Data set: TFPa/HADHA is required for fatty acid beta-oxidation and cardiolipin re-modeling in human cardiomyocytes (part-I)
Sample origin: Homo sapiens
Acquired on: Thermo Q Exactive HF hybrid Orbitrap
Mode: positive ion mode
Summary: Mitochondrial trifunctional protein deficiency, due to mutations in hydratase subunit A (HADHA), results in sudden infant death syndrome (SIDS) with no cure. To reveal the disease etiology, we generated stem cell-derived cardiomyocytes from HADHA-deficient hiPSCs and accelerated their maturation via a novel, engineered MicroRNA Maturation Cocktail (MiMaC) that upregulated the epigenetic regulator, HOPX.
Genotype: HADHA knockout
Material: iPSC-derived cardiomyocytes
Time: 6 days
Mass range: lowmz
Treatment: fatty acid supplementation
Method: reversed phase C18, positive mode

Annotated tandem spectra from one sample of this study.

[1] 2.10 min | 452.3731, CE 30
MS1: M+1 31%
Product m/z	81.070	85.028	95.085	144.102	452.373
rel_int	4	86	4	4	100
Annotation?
Level 3: CAR 20:2 | C27H49NO4 | [M+H]+.
Peak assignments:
  81.070 C6H9+
  85.028 C4H5O2+
  95.085 C7H11+
  144.102 C7H14NO2+
  452.373 C27H50NO4+ (precursor)

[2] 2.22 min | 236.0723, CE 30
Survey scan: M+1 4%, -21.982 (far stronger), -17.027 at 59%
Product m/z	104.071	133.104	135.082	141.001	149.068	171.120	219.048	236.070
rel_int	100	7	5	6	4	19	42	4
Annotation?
Unknown.

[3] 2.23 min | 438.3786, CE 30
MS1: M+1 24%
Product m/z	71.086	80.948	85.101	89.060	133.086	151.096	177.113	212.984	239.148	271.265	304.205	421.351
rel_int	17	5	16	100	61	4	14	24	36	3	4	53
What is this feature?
C23H52NO6+; most likely C23H48O6 as [M+NH4]+. No structure assigned. Likely class: Organooxygen compounds. Estimated probability 0.96.
Peak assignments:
  71.086 C5H11+
  85.101 C6H13+
  239.148 C10H23O6+
  421.351 C23H49O6+ (NH3 lost)
Possible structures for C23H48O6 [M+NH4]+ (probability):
  2-[2-[2-[2-(2-tridecoxyethoxy)ethoxy]ethoxy]ethoxy]ethanol, CCCCCCCCCCCCCOCCOCCOCCOCCOCCO, p=0.30
  none of these, p=0.70

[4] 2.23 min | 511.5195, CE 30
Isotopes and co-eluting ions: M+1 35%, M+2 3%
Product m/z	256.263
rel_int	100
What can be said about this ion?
Composition C32H67N2O2+; not identified further. Likely class: Fatty Acyls. Estimated probability 1.00.
Peak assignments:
  256.263 C16H34NO+

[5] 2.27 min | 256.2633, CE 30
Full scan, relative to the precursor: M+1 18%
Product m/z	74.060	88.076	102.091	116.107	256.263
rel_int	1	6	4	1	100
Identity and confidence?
Composition C16H34NO+; not identified further. May be an in-source fragment. Estimated probability 1.00.
Peak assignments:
  74.060 C3H8NO+
  88.076 C4H10NO+
  102.091 C5H12NO+
  116.107 C6H14NO+
  256.263 C16H34NO+ (precursor)

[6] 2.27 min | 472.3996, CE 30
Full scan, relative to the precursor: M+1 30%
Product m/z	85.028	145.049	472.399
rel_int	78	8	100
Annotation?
Level 3: CAR 20:0;O | C27H53NO5 | [M+H]+.
Peak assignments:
  85.028 C4H5O2+
  145.049 C6H9O4+
  472.399 C27H54NO5+ (precursor)

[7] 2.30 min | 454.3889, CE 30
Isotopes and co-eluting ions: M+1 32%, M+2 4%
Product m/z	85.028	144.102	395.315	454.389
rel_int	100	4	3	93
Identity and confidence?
CAR 20:1, C27H51NO4, [M+H]+ (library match). Double-bond position and branching are not determined. Class: acylcarnitine.
Peak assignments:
  85.028 C4H5O2+
  144.102 C7H14NO2+
  395.315 C24H43O4+ (C3H9N lost)
  454.389 C27H52NO4+ (precursor)

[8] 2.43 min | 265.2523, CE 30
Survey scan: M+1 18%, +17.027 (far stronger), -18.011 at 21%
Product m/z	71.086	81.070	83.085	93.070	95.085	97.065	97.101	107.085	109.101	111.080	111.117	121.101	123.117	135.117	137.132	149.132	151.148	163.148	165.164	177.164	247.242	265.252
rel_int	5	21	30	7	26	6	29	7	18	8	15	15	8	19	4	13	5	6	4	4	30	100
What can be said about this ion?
Composition C18H33O+; not identified further. Likely class: Fatty Acyls. Estimated probability 1.00.
Peak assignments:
  71.086 C5H11+
  81.070 C6H9+
  83.085 C6H11+
  93.070 C7H9+
  95.085 C7H11+
  97.065 C6H9O+
  97.101 C7H13+
  107.085 C8H11+
  109.101 C8H13+
  111.080 C7H11O+
  111.117 C8H15+
  121.101 C9H13+
  123.117 C9H15+
  135.117 C10H15+
  137.132 C10H17+
  149.132 C11H17+
  151.148 C11H19+
  163.148 C12H19+
  165.164 C12H21+
  177.164 C13H21+ (C5H12O lost)
  247.242 C18H31+ (H2O lost)
  265.252 C18H33O+ (precursor)

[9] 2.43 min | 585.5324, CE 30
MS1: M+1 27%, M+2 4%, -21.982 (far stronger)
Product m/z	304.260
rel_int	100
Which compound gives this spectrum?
Composition C36H70N2NaO2+; not identified further. Another ion of the same compound would help confirm this. Estimated probability 0.98.
Peak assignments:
  304.260 C18H35NNaO+

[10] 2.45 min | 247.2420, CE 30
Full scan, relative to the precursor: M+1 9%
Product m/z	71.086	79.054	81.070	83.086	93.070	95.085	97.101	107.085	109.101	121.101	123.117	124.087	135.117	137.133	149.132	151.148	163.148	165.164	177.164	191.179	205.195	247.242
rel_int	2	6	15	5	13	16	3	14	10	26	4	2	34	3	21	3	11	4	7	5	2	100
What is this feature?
Composition C18H31+; not identified further. May be an in-source fragment. Estimated probability 1.00.
Peak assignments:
  71.086 C5H11+
  79.054 C6H7+
  81.070 C6H9+
  83.086 C6H11+
  93.070 C7H9+
  95.085 C7H11+
  97.101 C7H13+
  107.085 C8H11+
  109.101 C8H13+
  121.101 C9H13+
  123.117 C9H15+
  135.117 C10H15+
  137.133 C10H17+
  149.132 C11H17+ (C7H14 lost)
  151.148 C11H19+ (C7H12 lost)
  163.148 C12H19+ (C6H12 lost)
  165.164 C12H21+ (C6H10 lost)
  177.164 C13H21+ (C5H10 lost)
  191.179 C14H23+ (C4H8 lost)
  205.195 C15H25+ (C3H6 lost)
  247.242 C18H31+ (precursor)

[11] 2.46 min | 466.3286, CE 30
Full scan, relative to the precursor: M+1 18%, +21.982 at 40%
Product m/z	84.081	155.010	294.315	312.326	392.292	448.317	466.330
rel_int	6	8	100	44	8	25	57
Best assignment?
C23H49NO6P+; most likely C23H48NO6P as [M+H]+. No structure assigned. Likely class: Glycerophospholipids. Estimated probability 0.97.
Peak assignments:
  84.081 C5H10N+
  155.010 C3H8O5P+
  294.315 C20H40N+
  312.326 C20H42NO+
  392.292 C20H43NO4P+ (C3H6O2 lost)
  466.330 C23H49NO6P+ (precursor)

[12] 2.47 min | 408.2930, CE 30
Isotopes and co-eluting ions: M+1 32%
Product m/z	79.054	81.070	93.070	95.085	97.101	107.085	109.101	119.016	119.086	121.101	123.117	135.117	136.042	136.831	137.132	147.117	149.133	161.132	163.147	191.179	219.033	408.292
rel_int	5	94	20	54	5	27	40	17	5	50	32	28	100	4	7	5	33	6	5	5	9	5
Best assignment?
C24H42NO2S+; most likely C24H41NO2S as [M+H]+. No structure assigned. Likely class: Prenol lipids. Estimated probability 0.97.
Peak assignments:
  79.054 C6H7+
  81.070 C6H9+
  93.070 C7H9+
  95.085 C7H11+
  97.101 C7H13+
  107.085 C8H11+
  109.101 C8H13+
  119.016 C4H7O2S+
  119.086 C9H11+
  121.101 C9H13+
  123.117 C9H15+
  135.117 C10H15+
  136.042 C4H10NO2S+
  137.132 C10H17+
  147.117 C11H15+
  149.133 C11H17+
  161.132 C12H17+
  163.147 C12H19+
  191.179 C14H23+
  408.292 C24H42NO2S+ (precursor)
Possible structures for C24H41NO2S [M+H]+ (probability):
  COC(=O)C(N)CSCC=C(C)CCC=C(C)CCC=C(C)CCC=C(C)C, p=0.37
  COC(=O)C(CS)NCC=C(C)CCC=C(C)CCC=C(C)CCC=C(C)C, p=0.04
  COC(=O)C(N)CSC(C=C(C)CCC=C(C)C)CC=C(C)CCC=C(C)C, p=0.03
  none of these, p=0.56
